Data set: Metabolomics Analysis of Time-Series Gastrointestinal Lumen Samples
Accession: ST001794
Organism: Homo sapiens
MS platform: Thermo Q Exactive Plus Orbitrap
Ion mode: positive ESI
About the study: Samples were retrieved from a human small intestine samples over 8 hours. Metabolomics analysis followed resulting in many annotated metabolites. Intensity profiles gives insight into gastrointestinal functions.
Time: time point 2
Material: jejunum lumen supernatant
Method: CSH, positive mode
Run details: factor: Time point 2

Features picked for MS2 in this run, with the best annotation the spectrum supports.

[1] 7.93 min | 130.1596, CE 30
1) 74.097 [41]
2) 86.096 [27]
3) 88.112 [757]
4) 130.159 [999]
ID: Composition C8H20N+; not identified further. Likely class: Organonitrogen compounds.
Peak assignments: m/z 130.159 precursor | m/z 88.112 C5H14N+ (C3H6 lost) | m/z 74.097 C4H12N+ (C4H8 lost)

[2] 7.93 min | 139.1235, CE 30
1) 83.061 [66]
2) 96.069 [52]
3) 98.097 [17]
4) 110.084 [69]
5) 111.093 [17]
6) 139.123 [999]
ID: Composition C8H15N2+; not identified further.
Peak assignments: m/z 139.123 precursor | m/z 111.093 C6H11N2+ (C2H4 lost) | m/z 98.097 C6H12N+ (C2H3N lost) | m/z 83.061 C4H7N2+ (C4H8 lost)
Possible structures (probability): C4mim, CCCCn1cc[n+](C)c1 as [M]+: 0.20 | 5-butan-2-yl-2-methyl-1H-imidazole, CCC(C)c1cnc(C)[nH]1 as [M+H]+: 0.09 | 5-butan-2-yl-1-methylimidazole, CCC(C)c1cncn1C as [M+H]+: 0.05 | other: 0.66

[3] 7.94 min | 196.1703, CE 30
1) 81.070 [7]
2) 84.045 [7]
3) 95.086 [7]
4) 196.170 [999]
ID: Composition C12H22NO+; not identified further.
Peak assignments: m/z 196.170 precursor | m/z 95.086 C7H11+ (C5H11NO lost) | m/z 84.045 C4H6NO+ (C8H16 lost) | m/z 81.070 C6H9+ (C6H13NO lost)

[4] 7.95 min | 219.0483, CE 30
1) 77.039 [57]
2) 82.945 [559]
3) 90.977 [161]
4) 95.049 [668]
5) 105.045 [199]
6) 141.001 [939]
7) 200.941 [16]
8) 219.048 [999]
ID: [M+H]+ of C12H10O2S: Diphenylsulfone, O=S(=O)(c1ccccc1)c1ccccc1. Likely class: Benzene and substituted derivatives.
Peak assignments: m/z 219.048 precursor | m/z 141.001 C6H5O2S+ (C6H6 lost) | m/z 95.049 C6H7O+ (C6H4OS lost) | m/z 77.039 C6H5+ phenyl
Possible structures for C12H10O2S [M+H]+ (probability): Diphenylsulfone, O=S(=O)(c1ccccc1)c1ccccc1: 0.91 | other: 0.09

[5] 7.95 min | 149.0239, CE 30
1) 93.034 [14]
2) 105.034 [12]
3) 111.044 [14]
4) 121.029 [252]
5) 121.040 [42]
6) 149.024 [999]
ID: Composition C8H5O3+; not identified further. May be an in-source fragment.
Peak assignments: m/z 149.024 precursor | m/z 121.029 C7H5O2+ (CO lost) | m/z 105.034 C7H5O+ (CO2 lost) | m/z 93.034 C6H5O+ (C2O2 lost)

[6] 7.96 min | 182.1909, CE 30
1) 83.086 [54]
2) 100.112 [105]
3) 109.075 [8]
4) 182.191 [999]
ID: Composition C12H24N+; not identified further.
Peak assignments: m/z 182.191 precursor | m/z 100.112 C6H14N+ (C6H10 lost) | m/z 83.086 C6H11+ (C6H13N lost)

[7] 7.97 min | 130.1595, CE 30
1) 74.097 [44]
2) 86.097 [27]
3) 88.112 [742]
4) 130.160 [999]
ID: Composition C8H20N+; not identified further. Likely class: Organonitrogen compounds.
Peak assignments: m/z 130.160 precursor | m/z 88.112 C5H14N+ (C3H6 lost) | m/z 74.097 C4H12N+ (C4H8 lost)

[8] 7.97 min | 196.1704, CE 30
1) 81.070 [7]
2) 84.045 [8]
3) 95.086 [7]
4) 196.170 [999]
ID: Composition C12H22NO+; not identified further.
Peak assignments: m/z 196.170 precursor | m/z 95.086 C7H11+ (C5H11NO lost) | m/z 84.045 C4H6NO+ (C8H16 lost) | m/z 81.070 C6H9+ (C6H13NO lost)

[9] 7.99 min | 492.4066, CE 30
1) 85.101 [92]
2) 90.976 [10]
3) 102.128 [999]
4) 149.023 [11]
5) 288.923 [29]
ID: Best ion formula, uncertain: C30H54NO4+.
Peak assignments: m/z 85.101 C6H13+

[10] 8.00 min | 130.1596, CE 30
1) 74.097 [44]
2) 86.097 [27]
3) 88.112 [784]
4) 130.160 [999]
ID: Composition C8H20N+; not identified further. Likely class: Organonitrogen compounds.
Peak assignments: m/z 130.160 precursor | m/z 88.112 C5H14N+ (C3H6 lost) | m/z 74.097 C4H12N+ (C4H8 lost)

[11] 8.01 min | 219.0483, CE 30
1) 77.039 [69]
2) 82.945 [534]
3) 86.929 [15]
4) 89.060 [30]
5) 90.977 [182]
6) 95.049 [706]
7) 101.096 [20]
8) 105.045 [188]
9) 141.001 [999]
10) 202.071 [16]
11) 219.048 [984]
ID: [M+H]+ of C12H10O2S: Diphenylsulfone, O=S(=O)(c1ccccc1)c1ccccc1. Likely class: Benzene and substituted derivatives.
Peak assignments: m/z 219.048 precursor | m/z 141.001 C6H5O2S+ (C6H6 lost) | m/z 95.049 C6H7O+ (C6H4OS lost) | m/z 77.039 C6H5+ phenyl
Possible structures for C12H10O2S [M+H]+ (probability): Diphenylsulfone, O=S(=O)(c1ccccc1)c1ccccc1: 0.91 | other: 0.09

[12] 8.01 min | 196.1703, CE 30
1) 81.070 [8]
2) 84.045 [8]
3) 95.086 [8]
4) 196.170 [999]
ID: Composition C12H22NO+; not identified further.
Peak assignments: m/z 196.170 precursor | m/z 95.086 C7H11+ (C5H11NO lost) | m/z 84.045 C4H6NO+ (C8H16 lost) | m/z 81.070 C6H9+ (C6H13NO lost)

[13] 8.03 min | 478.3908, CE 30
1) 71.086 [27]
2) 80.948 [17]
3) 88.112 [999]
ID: Composition C29H52NO4+; not identified further.
Peak assignments: m/z 88.112 C5H14N+

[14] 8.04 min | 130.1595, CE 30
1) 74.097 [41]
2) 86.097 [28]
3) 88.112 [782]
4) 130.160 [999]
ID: Composition C8H20N+; not identified further. Likely class: Organonitrogen compounds.
Peak assignments: m/z 130.160 precursor | m/z 88.112 C5H14N+ (C3H6 lost) | m/z 74.097 C4H12N+ (C4H8 lost)

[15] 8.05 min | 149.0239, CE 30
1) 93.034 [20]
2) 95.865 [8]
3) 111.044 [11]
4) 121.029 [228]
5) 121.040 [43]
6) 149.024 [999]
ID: Composition C8H5O3+; not identified further. May be an in-source fragment.
Peak assignments: m/z 149.024 precursor | m/z 121.029 C7H5O2+ (CO lost) | m/z 93.034 C6H5O+ (C2O2 lost)

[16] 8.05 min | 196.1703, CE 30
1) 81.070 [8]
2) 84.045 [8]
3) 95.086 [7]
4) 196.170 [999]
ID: Composition C12H22NO+; not identified further.
Peak assignments: m/z 196.170 precursor | m/z 95.086 C7H11+ (C5H11NO lost) | m/z 84.045 C4H6NO+ (C8H16 lost) | m/z 81.070 C6H9+ (C6H13NO lost)

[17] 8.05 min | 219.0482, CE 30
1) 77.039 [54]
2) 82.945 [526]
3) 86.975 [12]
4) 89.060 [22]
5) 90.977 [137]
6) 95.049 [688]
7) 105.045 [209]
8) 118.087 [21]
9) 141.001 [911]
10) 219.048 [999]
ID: [M+H]+ of C12H10O2S: Diphenylsulfone, O=S(=O)(c1ccccc1)c1ccccc1. Likely class: Benzene and substituted derivatives.
Peak assignments: m/z 219.048 precursor | m/z 141.001 C6H5O2S+ (C6H6 lost) | m/z 95.049 C6H7O+ (C6H4OS lost) | m/z 77.039 C6H5+ phenyl
Possible structures for C12H10O2S [M+H]+ (probability): Diphenylsulfone, O=S(=O)(c1ccccc1)c1ccccc1: 0.91 | other: 0.09

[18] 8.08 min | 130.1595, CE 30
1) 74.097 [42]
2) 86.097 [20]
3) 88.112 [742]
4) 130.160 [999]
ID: Composition C8H20N+; not identified further.
Peak assignments: m/z 130.160 precursor | m/z 88.112 C5H14N+ (C3H6 lost) | m/z 74.097 C4H12N+ (C4H8 lost)

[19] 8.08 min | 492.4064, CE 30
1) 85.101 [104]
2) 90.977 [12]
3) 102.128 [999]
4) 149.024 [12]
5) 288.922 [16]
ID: Best ion formula, uncertain: C30H54NO4+.
Peak assignments: m/z 85.101 C6H13+

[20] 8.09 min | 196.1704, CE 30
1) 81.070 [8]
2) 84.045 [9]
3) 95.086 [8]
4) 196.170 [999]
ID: Composition C12H22NO+; not identified further.
Peak assignments: m/z 196.170 precursor | m/z 95.086 C7H11+ (C5H11NO lost) | m/z 84.045 C4H6NO+ (C8H16 lost) | m/z 81.070 C6H9+ (C6H13NO lost)

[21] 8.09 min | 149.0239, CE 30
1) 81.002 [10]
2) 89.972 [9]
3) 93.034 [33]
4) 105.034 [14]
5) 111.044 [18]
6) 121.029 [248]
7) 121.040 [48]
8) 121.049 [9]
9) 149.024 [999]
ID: Composition C8H5O3+; not identified further. May be an in-source fragment.
Peak assignments: m/z 149.024 precursor | m/z 121.029 C7H5O2+ (CO lost) | m/z 105.034 C7H5O+ (CO2 lost) | m/z 93.034 C6H5O+ (C2O2 lost)

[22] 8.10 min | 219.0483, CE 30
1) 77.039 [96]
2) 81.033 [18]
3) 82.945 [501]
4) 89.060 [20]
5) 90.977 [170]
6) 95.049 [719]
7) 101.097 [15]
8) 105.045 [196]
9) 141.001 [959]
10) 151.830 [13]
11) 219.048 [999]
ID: [M+H]+ of C12H10O2S: Diphenylsulfone, O=S(=O)(c1ccccc1)c1ccccc1. Likely class: Benzene and substituted derivatives.
Peak assignments: m/z 219.048 precursor | m/z 141.001 C6H5O2S+ (C6H6 lost) | m/z 95.049 C6H7O+ (C6H4OS lost) | m/z 77.039 C6H5+ phenyl
Possible structures for C12H10O2S [M+H]+ (probability): Diphenylsulfone, O=S(=O)(c1ccccc1)c1ccccc1: 0.91 | other: 0.09

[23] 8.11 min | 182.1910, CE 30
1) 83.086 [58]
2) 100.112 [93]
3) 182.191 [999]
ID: Composition C12H24N+; not identified further.
Peak assignments: m/z 182.191 precursor | m/z 100.112 C6H14N+ (C6H10 lost) | m/z 83.086 C6H11+ (C6H13N lost)

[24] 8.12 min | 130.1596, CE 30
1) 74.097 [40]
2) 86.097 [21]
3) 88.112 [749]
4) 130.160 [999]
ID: Composition C8H20N+; not identified further.
Peak assignments: m/z 130.160 precursor | m/z 88.112 C5H14N+ (C3H6 lost) | m/z 74.097 C4H12N+ (C4H8 lost)

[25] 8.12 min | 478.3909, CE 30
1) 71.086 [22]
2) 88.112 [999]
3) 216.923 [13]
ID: Composition C29H52NO4+; not identified further. Likely class: Steroids and steroid derivatives.
Peak assignments: m/z 88.112 C5H14N+
